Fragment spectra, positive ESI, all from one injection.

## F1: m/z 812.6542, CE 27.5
57.0702 6 C4H9+
69.0700 11 C5H9+
81.0699 29 C6H9+
83.0856 6 C6H11+
93.0700 6 C7H9+
95.0854 29 C7H11+
107.0855 10 C8H11+
109.1011 21 C8H13+
121.1013 12 C9H13+
123.1165 14 C9H15+
135.1165 12 C10H15+
137.1324 5 C10H17+
147.1166 6 C11H15+
149.1322 15 C11H17+
161.1320 6 C12H17+
163.1480 7 C12H19+
181.0853 7 C10H13O3+
184.0732 75
185.0767 7
197.0806 100 C10H13O4+
231.1012 5 C14H15O3+
237.1116 7 C13H17O4+
Call: Precursor ion composition C47H91NO7P+; no structure assigned. It comes off at 24.5 min.

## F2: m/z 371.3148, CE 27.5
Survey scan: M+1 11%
55.0545 2 C4H7+
57.0702 16 C4H9+ from *CCCC
71.0856 23 C5H11+
83.0489 3
101.0596 27 C5H9O2+
111.0439 34 C6H7O2+
129.0544 100 C6H9O3+
147.0649 77 C6H11O4+
Call: [M+H]+, C22H42O4, CCCCC(CC)COC(=O)CCCCC(=O)OCC(CC)CCCC, Di(2-ethylhexyl) adipate [level 2]. It comes off at 24.5 min.

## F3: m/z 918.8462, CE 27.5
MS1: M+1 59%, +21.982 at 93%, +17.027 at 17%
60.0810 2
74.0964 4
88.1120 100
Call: The ion is C58H112NO6+. Likely class: Glycerolipids. It comes off at 24.4 min.

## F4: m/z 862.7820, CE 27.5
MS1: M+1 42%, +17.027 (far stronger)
57.0702 48 C4H9+
67.0544 26 C5H7+
69.0700 34 C5H9+
71.0855 39 C5H11+
81.0698 67 C6H9+
83.0855 54 C6H11+
85.1011 31 C6H13+
95.0854 93 C7H11+
97.1011 48 C7H13+
109.1011 60 C8H13+
111.1167 23 C8H15+
121.1009 29 C9H13+
123.1165 32 C9H15+
135.1164 30 C10H15+
137.1326 19 C10H17+
265.2514 29 C18H33O+
563.5013 100 C36H67O4+
565.5177 41 C36H69O4+
575.5021 45 C37H67O4+
577.5178 60 C37H69O4+
589.5178 100 C38H69O4+
603.5325 24 C39H71O4+
Call: triacylglycerol; TG 51:2; C54H100O6; [M+NH4]+. It comes off at 24.5 min.

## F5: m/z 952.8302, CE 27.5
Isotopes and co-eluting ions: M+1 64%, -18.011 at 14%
57.0702 47 C4H9+
67.0544 56 C5H7+
69.0700 48 C5H9+
71.0856 44 C5H11+
81.0698 85 C6H9+
83.0854 51 C6H11+
85.1011 31 C6H13+
91.0541 29 C7H7+
93.0698 30 C7H9+
95.0854 93 C7H11+
97.1011 47 C7H13+
105.0698 26 C8H9+
109.1011 60 C8H13+
111.1167 28 C8H15+
119.0852 26 C9H11+
121.1010 48 C9H13+
131.0852 27 C10H11+
133.1011 28 C10H13+
135.1165 34 C10H15+
605.5493 100 C39H73O4+
651.5325 27 C43H71O4+
653.5472 39 C43H73O4+
Call: triacylglycerol; TG 58:6; C61H106O6; [M+NH4]+. It comes off at 24.6 min.

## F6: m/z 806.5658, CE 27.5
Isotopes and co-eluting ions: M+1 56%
57.0703 2
71.0856 3
86.0962 4 C5H12N+
184.0731 100
Call: Fragments are those of a phosphatidylcholine. Mass fits PC 38:6, C46H80NO8P, as [M+H]+. It comes off at 24.6 min.

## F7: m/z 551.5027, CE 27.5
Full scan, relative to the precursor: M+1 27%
55.0546 8 C4H7+
57.0702 92 C4H9+
67.0544 20 C5H7+
69.0700 22 C5H9+
71.0855 100 C5H11+
81.0698 46 C6H9+
83.0855 51 C6H11+
85.1011 64 C6H13+
95.0854 77 C7H11+
96.0889 3
97.1011 28 C7H13+
99.1169 9 C7H15+
109.1011 54 C8H13+
111.1167 11 C8H15+
113.1326 3
123.1165 26 C9H15+
125.1323 8 C9H17+
137.1320 12 C10H17+
151.1485 6 C11H19+
221.2263 3
239.2366 29 C16H31O+
551.5026 91 precursor
Call: The ion is C35H67O4+. It comes off at 24.4 min.

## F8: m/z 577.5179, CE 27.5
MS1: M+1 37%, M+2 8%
55.0546 16 C4H7+
57.0702 73 C4H9+
67.0544 32 C5H7+
69.0700 53 C5H9+
71.0856 69 C5H11+
81.0698 66 C6H9+
83.0854 75 C6H11+
85.1011 46 C6H13+
93.0699 11 C7H9+
95.0854 100 C7H11+
97.1011 47 C7H13+
107.0853 10 C8H11+
109.1011 61 C8H13+
111.1167 19 C8H15+
121.1010 29 C9H13+
123.1166 26 C9H15+
135.1166 29 C10H15+
137.1324 11 C10H17+
149.1322 12 C11H17+
239.2366 16 C16H31O+
265.2520 20 C18H33O+
577.5181 80 precursor
Call: The ion is C37H69O4+. It comes off at 24.5 min.

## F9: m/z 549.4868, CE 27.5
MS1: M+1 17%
55.0546 18 C4H7+
57.0702 87 C4H9+
67.0544 38 C5H7+
69.0700 53 C5H9+
71.0855 76 C5H11+
81.0698 83 C6H9+
83.0854 68 C6H11+
85.1011 54 C6H13+
93.0697 13 C7H9+
95.0854 98 C7H11+
97.1011 46 C7H13+
107.0853 12 C8H11+
109.1011 60 C8H13+
111.1164 21 C8H15+
121.1010 34 C9H13+
123.1166 30 C9H15+
135.1165 29 C10H15+
137.1321 18 C10H17+
149.1325 12 C11H17+
211.2047 13 C14H27O+
237.2207 15 C16H29O+
549.4862 100 precursor
Call: The ion is C35H65O4+. It comes off at 24.5 min.

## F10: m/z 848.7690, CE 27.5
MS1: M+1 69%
57.0702 24 C4H9+
67.0543 18 C5H7+
69.0700 18 C5H9+
71.0855 24 C5H11+
81.0698 35 C6H9+
83.0854 27 C6H11+
85.1011 14 C6H13+
95.0854 45 C7H11+
97.1011 21 C7H13+
109.1011 27 C8H13+
111.1167 10 C8H15+
121.1010 17 C9H13+
123.1166 18 C9H15+
135.1165 16 C10H15+
137.1323 12 C10H17+
239.2365 18 C16H31O+
265.2525 12 C18H33O+
549.4866 59 C35H65O4+
551.5023 29 C35H67O4+
575.5024 100 C37H67O4+
577.5178 43 C37H69O4+
603.5323 10 C39H71O4+
Call: [M+NH4]+ of TG 50:2, C53H98O6 (rule-based lipid annotation). Only the total of carbons and double bonds is known. It comes off at 24.6 min.

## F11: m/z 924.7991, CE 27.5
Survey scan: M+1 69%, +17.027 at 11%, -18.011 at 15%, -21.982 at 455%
57.0702 71 C4H9+
67.0544 48 C5H7+
69.0700 35 C5H9+
71.0856 68 C5H11+
79.0543 24 C6H7+
81.0699 91 C6H9+
83.0855 50 C6H11+
85.1010 53 C6H13+
91.0540 28 C7H7+
93.0698 33 C7H9+
95.0854 100 C7H11+
97.1010 43 C7H13+
107.0854 24 C8H11+
109.1011 65 C8H13+
119.0853 33 C9H11+
121.1010 34 C9H13+
123.1166 33 C9H15+
131.0853 30 C10H11+
145.1012 34 C11H13+
579.5332 99 C37H71O4+
623.5030 25 C41H67O4+
651.5319 35 C43H71O4+
Call: Likely formula C59H102O6 ([M+NH4]+, ion C59H106NO6+). It comes off at 24.4 min.

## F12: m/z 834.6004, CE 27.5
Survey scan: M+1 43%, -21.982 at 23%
57.0703 4 C4H9+
69.0700 2
71.0855 4 C5H11+
81.0699 4
83.0856 3
85.1011 3
86.0962 3
95.0853 4
97.1012 3
109.1013 3
123.1165 2
184.0731 100
549.4866 2
561.4868 2
563.5044 2
Call: Lipid: PC 40:6 (C48H84NO8P, [M+H]+). It comes off at 24.5 min.

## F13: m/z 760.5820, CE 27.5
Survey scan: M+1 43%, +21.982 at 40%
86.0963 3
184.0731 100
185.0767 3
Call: Likely formula C42H82NO8P ([M+H]+, ion C42H83NO8P+). It comes off at 24.6 min.

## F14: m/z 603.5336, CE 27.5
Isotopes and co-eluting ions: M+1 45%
55.0546 22 C4H7+
57.0702 23 C4H9+
67.0544 46 C5H7+
69.0699 67 C5H9+
71.0855 14 C5H11+
79.0540 9 C6H7+
81.0698 74 C6H9+
83.0854 82 C6H11+
85.1011 11 C6H13+
93.0699 18 C7H9+
95.0854 100 C7H11+
97.1011 60 C7H13+
107.0853 16 C8H11+
109.1011 66 C8H13+
111.1167 26 C8H15+
121.1010 59 C9H13+
123.1167 21 C9H15+
135.1166 54 C10H15+
149.1323 22 C11H17+
247.2411 19 C18H31+
265.2518 30 C18H33O+
603.5335 75 precursor
Call: The ion is C39H71O4+. Likely class: Glycerolipids. It comes off at 24.5 min.

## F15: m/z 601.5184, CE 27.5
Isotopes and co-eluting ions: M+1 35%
55.0546 16 C4H7+
57.0702 17 C4H9+
67.0544 57 C5H7+
69.0700 51 C5H9+
79.0541 15 C6H7+
81.0698 91 C6H9+
83.0855 47 C6H11+
93.0698 26 C7H9+
95.0854 100 C7H11+
97.1011 35 C7H13+
107.0854 23 C8H11+
109.1011 55 C8H13+
111.1165 14 C8H15+
121.1010 37 C9H13+
123.1167 32 C9H15+
135.1167 30 C10H15+
137.1322 12 C10H17+
149.1324 18 C11H17+
163.1479 13 C12H19+
263.2363 13 C18H31O+
265.2516 13 C18H33O+
601.5173 73 precursor
Call: The ion is C39H69O4+. It comes off at 24.5 min.

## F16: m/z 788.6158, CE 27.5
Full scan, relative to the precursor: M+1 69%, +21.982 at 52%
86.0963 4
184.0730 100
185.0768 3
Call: Lipid: PC 36:1 (C44H86NO8P, [M+H]+). It comes off at 24.5 min.

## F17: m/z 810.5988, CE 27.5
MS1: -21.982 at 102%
71.0855 2
86.0963 4 C5H12N+
95.0855 3
109.1012 2
184.0731 100
537.4869 8 C34H65O4+
551.5018 4 C35H67O4+
Call: Likely formula C46H84NO8P ([M+H]+, ion C46H85NO8P+). It comes off at 24.6 min.

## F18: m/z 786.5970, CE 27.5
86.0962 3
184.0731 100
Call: The ion is C44H85NO8P+. It comes off at 24.5 min.

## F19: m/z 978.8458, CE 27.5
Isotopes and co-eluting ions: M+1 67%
57.0702 29 C4H9+
67.0543 45 C5H7+
69.0699 45 C5H9+
79.0541 23 C6H7+
81.0698 76 C6H9+
83.0854 55 C6H11+
91.0541 25 C7H7+
93.0698 34 C7H9+
95.0854 100 C7H11+
97.1011 44 C7H13+
105.0697 23 C8H9+
107.0855 26 C8H11+
109.1010 49 C8H13+
111.1165 21 C8H15+
119.0854 27 C9H11+
121.1010 45 C9H13+
123.1166 31 C9H15+
131.0853 28 C10H11+
133.1010 26 C10H13+
135.1165 39 C10H15+
631.5645 83 C41H75O4+
679.5621 24
Call: The ion is C63H112NO6+. It comes off at 24.6 min.

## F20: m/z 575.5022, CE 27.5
55.0546 17 C4H7+
57.0702 39 C4H9+
67.0543 45 C5H7+
69.0700 51 C5H9+
71.0856 28 C5H11+
81.0698 86 C6H9+
83.0854 60 C6H11+
85.1011 23 C6H13+
93.0697 19 C7H9+
95.0854 100 C7H11+
97.1011 47 C7H13+
107.0854 14 C8H11+
109.1011 52 C8H13+
111.1167 22 C8H15+
121.1010 39 C9H13+
123.1168 28 C9H15+
135.1165 36 C10H15+
137.1324 18 C10H17+
149.1322 18 C11H17+
252.2680 34
253.2715 16
575.5024 77 precursor
Call: The ion is C37H67O4+. It comes off at 24.5 min.

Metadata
MS platform: Thermo Q Exactive Orbitrap
Method: positive mode
Run type: pooled QC
Sample metadata: material: Heart; sample source: Heart; treatment: Control Diet; genotype: WT
Dataset: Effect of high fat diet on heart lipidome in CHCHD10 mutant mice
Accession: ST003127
